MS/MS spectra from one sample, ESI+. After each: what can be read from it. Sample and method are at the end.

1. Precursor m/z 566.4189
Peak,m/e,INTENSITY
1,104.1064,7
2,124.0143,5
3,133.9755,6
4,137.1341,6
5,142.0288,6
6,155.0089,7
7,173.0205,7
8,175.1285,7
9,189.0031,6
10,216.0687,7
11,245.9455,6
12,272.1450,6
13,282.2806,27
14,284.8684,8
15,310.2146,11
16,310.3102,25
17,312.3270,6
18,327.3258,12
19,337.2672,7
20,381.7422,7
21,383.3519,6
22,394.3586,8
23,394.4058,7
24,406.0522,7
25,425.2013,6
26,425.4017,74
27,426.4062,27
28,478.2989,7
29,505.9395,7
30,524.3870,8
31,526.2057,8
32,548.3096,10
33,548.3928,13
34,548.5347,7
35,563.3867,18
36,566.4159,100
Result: Level 3: LPE 24:0 | C29H60NO7P | [M+H]+. Retention 11.6 min.
Fragment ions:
  282.2806 = C18H36NO+
  310.2146 = C14H33NO4P+
  312.3270 = C20H42NO+
  327.3258 = C21H43O2+
  383.3519 = C24H47O3+
  394.4058 = C26H52NO+
  425.4017 = C27H53O3+
  566.4159 = C29H61NO7P+ (precursor)

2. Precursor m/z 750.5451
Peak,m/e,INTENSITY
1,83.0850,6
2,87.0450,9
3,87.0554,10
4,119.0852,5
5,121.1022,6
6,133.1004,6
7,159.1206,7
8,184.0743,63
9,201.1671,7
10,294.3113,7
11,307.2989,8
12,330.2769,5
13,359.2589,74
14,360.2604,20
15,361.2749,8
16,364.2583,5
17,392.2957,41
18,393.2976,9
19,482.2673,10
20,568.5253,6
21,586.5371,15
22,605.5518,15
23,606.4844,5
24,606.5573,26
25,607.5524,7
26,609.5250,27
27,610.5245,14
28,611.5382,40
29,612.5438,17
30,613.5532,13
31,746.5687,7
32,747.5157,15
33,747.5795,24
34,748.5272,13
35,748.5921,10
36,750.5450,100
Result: Composition C43H77NO7P+; not identified further. Likely class: Glycerophospholipids. Confidence 0.91. Retention 12.4 min.
Fragment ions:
  83.0850 = C6H11+
  87.0450 = C4H7O2+
  119.0852 = C9H11+
  121.1022 = C9H13+
  184.0743 = C5H15NO4P+
  359.2589 = C23H35O3+
  361.2749 = C23H37O3+
  392.2957 = C27H38NO+
  482.2673 = C25H41NO6P+
  586.5371 = C42H68N+
  605.5518 = C39H73O4+
  609.5250 = C41H69O3+
  750.5450 = C43H77NO7P+ (precursor)

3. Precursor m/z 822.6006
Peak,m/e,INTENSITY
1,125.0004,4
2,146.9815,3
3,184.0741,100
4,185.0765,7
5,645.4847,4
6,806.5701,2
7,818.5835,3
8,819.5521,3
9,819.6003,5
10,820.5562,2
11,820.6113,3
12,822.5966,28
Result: C47H85NO8P+; most likely C47H84NO8P as [M+H]+. No structure assigned. Likely class: Glycerophospholipids. Confidence 0.95. Retention 11.8 min.
Fragment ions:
  184.0741 = C5H15NO4P+
  822.5966 = C47H85NO8P+ (precursor)

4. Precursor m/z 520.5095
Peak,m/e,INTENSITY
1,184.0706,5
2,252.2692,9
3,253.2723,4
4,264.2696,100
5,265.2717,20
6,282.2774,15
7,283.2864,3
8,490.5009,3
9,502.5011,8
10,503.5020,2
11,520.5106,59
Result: Composition C34H66NO2+; not identified further. Likely class: Sphingolipids. Confidence 1.00. Retention 12.6 min.
Fragment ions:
  252.2692 = C17H34N+
  264.2696 = C18H34N+
  502.5011 = C34H64NO+
  520.5106 = C34H66NO2+ (precursor)

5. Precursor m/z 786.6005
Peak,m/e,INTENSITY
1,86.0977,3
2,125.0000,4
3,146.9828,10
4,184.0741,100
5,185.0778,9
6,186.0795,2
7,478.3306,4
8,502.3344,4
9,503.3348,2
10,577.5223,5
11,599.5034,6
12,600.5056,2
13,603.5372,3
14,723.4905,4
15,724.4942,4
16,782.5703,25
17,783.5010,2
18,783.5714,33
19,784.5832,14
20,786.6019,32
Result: Composition C44H85NO8P+; not identified further. Likely class: Glycerophospholipids. Confidence 0.99. Retention 13.2 min.
Fragment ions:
  125.0000 = C2H6O4P+
  184.0741 = C5H15NO4P+
  478.3306 = C24H49NO6P+
  577.5223 = C37H69O4+
  786.6019 = C44H85NO8P+ (precursor)

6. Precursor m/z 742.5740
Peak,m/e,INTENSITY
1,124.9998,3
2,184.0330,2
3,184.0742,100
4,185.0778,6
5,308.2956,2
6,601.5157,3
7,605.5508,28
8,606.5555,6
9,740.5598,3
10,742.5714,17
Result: [M+H]+ of PC O-34:3, C42H80NO7P (rule-based lipid annotation). Retention 12.0 min.
Fragment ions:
  184.0742 = C5H15NO4P+
  605.5508 = C39H73O4+
  742.5714 = C42H81NO7P+ (precursor)

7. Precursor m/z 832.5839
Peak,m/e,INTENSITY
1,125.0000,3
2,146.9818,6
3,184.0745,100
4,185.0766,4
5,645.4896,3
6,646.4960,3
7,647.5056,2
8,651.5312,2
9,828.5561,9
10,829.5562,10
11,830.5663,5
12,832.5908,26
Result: C48H83NO8P+; most likely C48H82NO8P as [M+H]+. No structure assigned. Likely class: Glycerophospholipids. Confidence 0.95. Retention 11.9 min.
Fragment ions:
  184.0745 = C5H15NO4P+
  832.5908 = C48H83NO8P+ (precursor)

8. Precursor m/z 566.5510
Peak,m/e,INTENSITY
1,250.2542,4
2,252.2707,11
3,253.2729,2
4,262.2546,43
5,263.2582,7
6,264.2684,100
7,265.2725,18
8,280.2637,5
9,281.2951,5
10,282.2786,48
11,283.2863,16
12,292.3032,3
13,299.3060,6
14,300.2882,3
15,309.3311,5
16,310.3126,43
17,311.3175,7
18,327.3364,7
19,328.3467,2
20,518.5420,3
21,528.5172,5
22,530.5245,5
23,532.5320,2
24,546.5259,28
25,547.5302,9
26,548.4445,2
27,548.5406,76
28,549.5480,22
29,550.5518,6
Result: Fragments are those of a ceramide. Mass fits Cer 36:1;O2, C36H71NO3, as [M+H]+. Retention 12.9 min.
Fragment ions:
  250.2542 = C17H32N+
  262.2546 = C18H32N+
  264.2684 = C18H34N+
  280.2637 = C18H34NO+
  548.5406 = C36H70NO2+

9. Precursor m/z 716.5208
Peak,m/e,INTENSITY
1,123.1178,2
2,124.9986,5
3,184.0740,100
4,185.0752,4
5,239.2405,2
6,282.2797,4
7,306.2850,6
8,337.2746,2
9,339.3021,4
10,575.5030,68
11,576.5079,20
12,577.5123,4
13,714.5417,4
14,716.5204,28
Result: Composition C39H75NO8P+; not identified further. Likely class: Glycerophospholipids. Confidence 1.00. Retention 11.3 min.
Fragment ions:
  184.0740 = C5H15NO4P+
  716.5204 = C39H75NO8P+ (precursor)

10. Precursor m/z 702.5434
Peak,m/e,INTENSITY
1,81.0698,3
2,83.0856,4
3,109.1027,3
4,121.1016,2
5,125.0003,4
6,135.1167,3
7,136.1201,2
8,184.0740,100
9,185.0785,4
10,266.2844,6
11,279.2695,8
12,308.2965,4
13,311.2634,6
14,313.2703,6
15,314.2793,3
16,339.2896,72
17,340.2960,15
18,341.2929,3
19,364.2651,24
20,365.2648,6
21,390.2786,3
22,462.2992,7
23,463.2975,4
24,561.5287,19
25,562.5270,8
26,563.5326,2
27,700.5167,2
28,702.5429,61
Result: Composition C39H77NO7P+; not identified further. Likely class: Glycerophospholipids. Confidence 1.00. Retention 11.9 min.
Fragment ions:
  83.0856 = C6H11+
  125.0003 = C2H6O4P+
  184.0740 = C5H15NO4P+
  266.2844 = C18H36N+
  279.2695 = C19H35O+
  339.2896 = C21H39O3+
  364.2651 = C25H34NO+
  462.2992 = C23H45NO6P+
  702.5429 = C39H77NO7P+ (precursor)

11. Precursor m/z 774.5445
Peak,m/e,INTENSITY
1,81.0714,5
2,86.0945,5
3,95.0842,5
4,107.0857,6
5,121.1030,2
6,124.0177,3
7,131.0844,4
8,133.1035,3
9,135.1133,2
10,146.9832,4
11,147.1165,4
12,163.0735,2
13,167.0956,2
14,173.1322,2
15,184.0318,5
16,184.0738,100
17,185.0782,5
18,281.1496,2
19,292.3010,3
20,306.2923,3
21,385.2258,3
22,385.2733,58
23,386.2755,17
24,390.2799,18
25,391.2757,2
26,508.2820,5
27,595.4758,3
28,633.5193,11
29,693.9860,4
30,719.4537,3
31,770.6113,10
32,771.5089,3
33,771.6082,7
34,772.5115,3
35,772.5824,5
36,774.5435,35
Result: Composition C45H77NO7P+; not identified further. Likely class: Glycerophospholipids. Confidence 1.00. Retention 11.1 min.
Fragment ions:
  107.0857 = C8H11+
  184.0738 = C5H15NO4P+
  385.2733 = C18H42O6P+
  390.2799 = C27H36NO+
  508.2820 = C27H43NO6P+
  774.5435 = C45H77NO7P+ (precursor)

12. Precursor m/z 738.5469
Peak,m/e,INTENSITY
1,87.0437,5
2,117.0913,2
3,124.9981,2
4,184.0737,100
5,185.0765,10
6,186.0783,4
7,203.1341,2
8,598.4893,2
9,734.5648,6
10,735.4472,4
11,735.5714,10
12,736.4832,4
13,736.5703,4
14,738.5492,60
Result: [M+H]+ of PC O-34:5, C42H76NO7P (rule-based lipid annotation). Retention 12.4 min.
Fragment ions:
  87.0437 = C4H7O2+
  184.0737 = C5H15NO4P+
  738.5492 = C42H77NO7P+ (precursor)

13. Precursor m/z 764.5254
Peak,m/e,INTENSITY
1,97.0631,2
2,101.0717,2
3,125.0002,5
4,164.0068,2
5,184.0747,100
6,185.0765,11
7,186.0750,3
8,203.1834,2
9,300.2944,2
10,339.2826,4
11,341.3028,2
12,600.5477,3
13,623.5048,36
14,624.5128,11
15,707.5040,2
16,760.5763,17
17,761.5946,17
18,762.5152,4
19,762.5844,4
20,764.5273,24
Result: Composition C43H75NO8P+; not identified further. Likely class: Glycerophospholipids. Confidence 0.99. Retention 12.8 min.
Fragment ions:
  125.0002 = C2H6O4P+
  184.0747 = C5H15NO4P+
  623.5048 = C41H67O4+
  624.5128 = C37H71NO4P+
  764.5273 = C43H75NO8P+ (precursor)

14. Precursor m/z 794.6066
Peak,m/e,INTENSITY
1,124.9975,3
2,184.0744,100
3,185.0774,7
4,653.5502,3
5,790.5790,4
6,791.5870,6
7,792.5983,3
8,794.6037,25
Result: ether phosphatidylcholine; PC O-38:5; C46H84NO7P; [M+H]+. Retention 11.9 min.
Fragment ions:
  184.0744 = C5H15NO4P+
  794.6037 = C46H85NO7P+ (precursor)

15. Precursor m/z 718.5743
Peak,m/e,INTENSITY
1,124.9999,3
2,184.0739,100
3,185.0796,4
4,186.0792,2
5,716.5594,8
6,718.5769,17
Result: ether phosphatidylcholine; PC O-32:1; C40H80NO7P; [M+H]+. Retention 12.0 min.
Fragment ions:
  184.0739 = C5H15NO4P+
  718.5769 = C40H81NO7P+ (precursor)

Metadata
Sample origin: Mus musculus
Mass spectrometer: Bruker impact HD (Q-TOF)
Preparation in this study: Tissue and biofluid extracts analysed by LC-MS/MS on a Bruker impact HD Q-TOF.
Time: embryonic day 17.5
Treatment: poly(I:C) (maternal immune stimulation)
Material: colon
Title: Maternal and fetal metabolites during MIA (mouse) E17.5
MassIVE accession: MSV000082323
